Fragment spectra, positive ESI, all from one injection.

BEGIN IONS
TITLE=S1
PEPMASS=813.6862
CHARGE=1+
184.074 100
125.000 12
810.593 11
185.077 11
138.055 8 C7H8NO2+
233.159 8
813.683 8 C47H94N2O6P+ (precursor)
610.824 7
561.808 7
230.924 7
387.176 7
323.164 6
471.008 6
184.102 6
634.602 6
415.934 6
621.273 6
657.035 6
169.099 6
256.074 6
143.109 5
171.108 5
160.969 5
331.019 5
505.776 5
219.065 5
337.108 5
401.192 5
487.232 5
369.126 5
535.968 5
489.899 5
552.219 5
584.069 5
630.004 5
213.914 5
END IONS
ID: Level 3: SM 42:2;O2 | C47H93N2O6P | [M+H]+. Only the total of carbons and double bonds is known. Eluted at 14.3 min.

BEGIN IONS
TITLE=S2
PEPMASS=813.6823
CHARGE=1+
184.073 100 C5H15NO4P+
185.076 19
204.083 17 C15H10N+
140.070 8 C7H10NO2+
552.554 8
275.103 8
293.106 8
552.625 8
149.024 8 C8H5O3+
383.874 8
616.911 7
500.697 7
545.174 7
310.281 7
455.355 7 C23H52O6P+
366.131 7
369.149 7
536.304 7
191.014 7
361.093 7
551.514 7 C34H67N2O3+
541.371 7
141.076 6
235.963 6
284.801 6
292.096 6
558.754 6
124.998 6
384.295 6
530.355 6 C28H53NO6P+
520.608 6
566.581 6
138.066 6
151.042 6
299.095 6
463.142 6
END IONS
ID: [M+H]+ of SM 42:2;O2, C47H93N2O6P (rule-based lipid annotation). Sum composition; the individual chains are not resolved. Eluted at 7.5 min.

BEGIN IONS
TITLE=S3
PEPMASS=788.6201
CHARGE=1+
184.075 100
184.102 12
104.111 11
378.117 11
595.151 11
185.074 11
528.741 11
620.328 11
110.091 11
537.673 11
127.837 10
262.135 10
340.371 10
197.139 10
112.094 10
158.968 9 CH4O7P+
506.299 9
495.706 9
354.992 9
483.103 9
684.614 9
525.673 9
555.021 9
334.162 9
346.793 9
526.535 8 C37H68N+
577.335 8
220.063 8
572.711 8
305.169 8
466.699 8
476.980 8
559.831 8
588.011 8
124.997 8
125.065 8
END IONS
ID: PC 36:1, C44H86NO8P, [M+H]+; phosphatidylcholine by its class-specific fragments. Only the total of carbons and double bonds is known. Eluted at 7.6 min.

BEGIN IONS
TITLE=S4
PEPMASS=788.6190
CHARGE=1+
184.073 100 C5H15NO4P+
185.082 16 C9H13O4+
455.546 13
589.588 11
125.003 11
168.947 10
363.050 10
485.860 10
379.138 10
651.646 10
679.511 10
619.981 9
184.099 9 C9H14NO3+
589.197 9
480.860 9
587.403 9 C32H60O7P+
430.281 9
552.327 9
171.119 9 C13H15+
376.861 9
571.366 9
624.975 9
665.116 8
527.265 8
162.917 8
685.836 8
744.022 8
337.163 8
382.753 8
481.833 8
547.028 8
335.257 8 C21H35O3+
659.494 8 C37H72O7P+
349.891 7
489.666 7
713.571 7
END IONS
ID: [M+H]+ of PC 36:1, C44H86NO8P (rule-based lipid annotation). Eluted at 7.6 min.

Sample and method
Organism: Homo sapiens
Instrument: maXis
Study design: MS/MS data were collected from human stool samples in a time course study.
Method: maXis instrument, MS/MS
Material: stool
Data set: Human Stool Study from Human Stool
Keywords: Human, Time Course, Stool
MassIVE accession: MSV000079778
